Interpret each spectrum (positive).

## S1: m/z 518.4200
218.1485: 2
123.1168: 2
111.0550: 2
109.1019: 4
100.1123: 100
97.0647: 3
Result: Formula only (level 4): ion C32H56NO4+; adduct uncertain. RT = 4933 s.
Peaks: m/z 100.1123 C6H14N+

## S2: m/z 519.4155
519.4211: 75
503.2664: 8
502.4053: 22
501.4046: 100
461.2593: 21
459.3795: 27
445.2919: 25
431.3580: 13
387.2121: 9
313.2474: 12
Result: Not annotated. RT = 5241 s

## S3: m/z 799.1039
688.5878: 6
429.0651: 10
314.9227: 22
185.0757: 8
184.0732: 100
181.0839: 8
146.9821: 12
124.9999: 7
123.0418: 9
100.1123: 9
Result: No annotation. RT = 4948 s

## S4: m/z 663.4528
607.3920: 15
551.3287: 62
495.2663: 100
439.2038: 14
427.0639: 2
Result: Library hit: Tris(2,4-di-tert-butylphenyl)phosphate; C42H63O4P; [M+H]+; CC(C)(C)c1ccc(OP(=O)(Oc2ccc(C(C)(C)C)cc2C(C)(C)C)Oc2ccc(C(C)(C)C)cc2C(C)(C)C)c(C(C)(C)C)c1. Regioisomers cannot be ruled out by MS2. RT = 4907 s.
Peaks: m/z 439.2038 C26H32O4P+; m/z 495.2663 C30H40O4P+; m/z 551.3287 C34H48O4P+; m/z 607.3920 C38H56O4P+ (loss of C4H8)

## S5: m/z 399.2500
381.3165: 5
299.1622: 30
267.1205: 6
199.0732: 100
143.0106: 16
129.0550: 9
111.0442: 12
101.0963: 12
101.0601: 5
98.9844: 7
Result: Tentative: Tri(butoxyethyl)phosphate (C18H39O7P, [M+H]+), CCCCOCCOP(=O)(OCCOCCCC)OCCOCCCC, or a close isomer. RT = 5041 s.
Peaks: m/z 98.9844 H4O4P+; m/z 101.0963 C6H13O+; m/z 143.0106 C2H8O5P+; m/z 199.0732 C6H16O5P+; m/z 299.1622 C12H28O6P+

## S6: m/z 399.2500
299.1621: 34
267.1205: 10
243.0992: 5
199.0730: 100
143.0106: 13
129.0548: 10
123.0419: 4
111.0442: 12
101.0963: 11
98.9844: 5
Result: Level 3: C18H39O7P | [M+H]+ | Tri(butoxyethyl)phosphate or isomer | CCCCOCCOP(=O)(OCCOCCCC)OCCOCCCC. RT = 5354 s.
Peaks: m/z 98.9844 H4O4P+; m/z 101.0963 C6H13O+; m/z 143.0106 C2H8O5P+; m/z 199.0730 C6H16O5P+; m/z 243.0992 C8H20O6P+; m/z 299.1621 C12H28O6P+

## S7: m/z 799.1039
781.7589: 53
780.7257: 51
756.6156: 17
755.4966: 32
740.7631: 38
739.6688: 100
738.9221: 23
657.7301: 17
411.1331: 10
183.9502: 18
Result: No confident match or formula. RT = 4949 s

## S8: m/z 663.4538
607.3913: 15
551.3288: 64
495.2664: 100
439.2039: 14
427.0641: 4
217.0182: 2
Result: Tris(2,4-di-tert-butylphenyl)phosphate, C42H63O4P, [M+H]+, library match (level 2). SMILES CC(C)(C)c1ccc(OP(=O)(Oc2ccc(C(C)(C)C)cc2C(C)(C)C)Oc2ccc(C(C)(C)C)cc2C(C)(C)C)c(C(C)(C)C)c1 A positional isomer or stereoisomer could give the same spectrum. RT = 5281 s.
Peaks: m/z 439.2039 C26H32O4P+; m/z 495.2664 C30H40O4P+; m/z 551.3288 C34H48O4P+; m/z 607.3913 C38H56O4P+ (loss of C4H8)

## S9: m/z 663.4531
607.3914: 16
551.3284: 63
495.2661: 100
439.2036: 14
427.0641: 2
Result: Neutral formula C42H63O4P ([M+H]+); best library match Tris(2,4-di-tert-butylphenyl)phosphate, SMILES CC(C)(C)c1ccc(OP(=O)(Oc2ccc(C(C)(C)C)cc2C(C)(C)C)Oc2ccc(C(C)(C)C)cc2C(C)(C)C)c(C(C)(C)C)c1. RT = 5031 s.
Peaks: m/z 439.2036 C26H32O4P+; m/z 495.2661 C30H40O4P+; m/z 551.3284 C34H48O4P+; m/z 607.3914 C38H56O4P+ (loss of C4H8)

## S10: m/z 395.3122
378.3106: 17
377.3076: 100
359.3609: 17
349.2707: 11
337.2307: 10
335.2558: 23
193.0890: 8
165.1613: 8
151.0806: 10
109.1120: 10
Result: Unknown. RT = 5005 s

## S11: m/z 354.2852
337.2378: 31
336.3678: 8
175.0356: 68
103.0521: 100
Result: No annotation. RT = 5031 s

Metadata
Organism or sample type: Mus musculus
Mass spectrometer: LTQ Orbitrap Velos
Method: lipidomics LC-MS/MS positive mode, LTQ Orbitrap Velos
Time: 2 days
Material: lung
Title: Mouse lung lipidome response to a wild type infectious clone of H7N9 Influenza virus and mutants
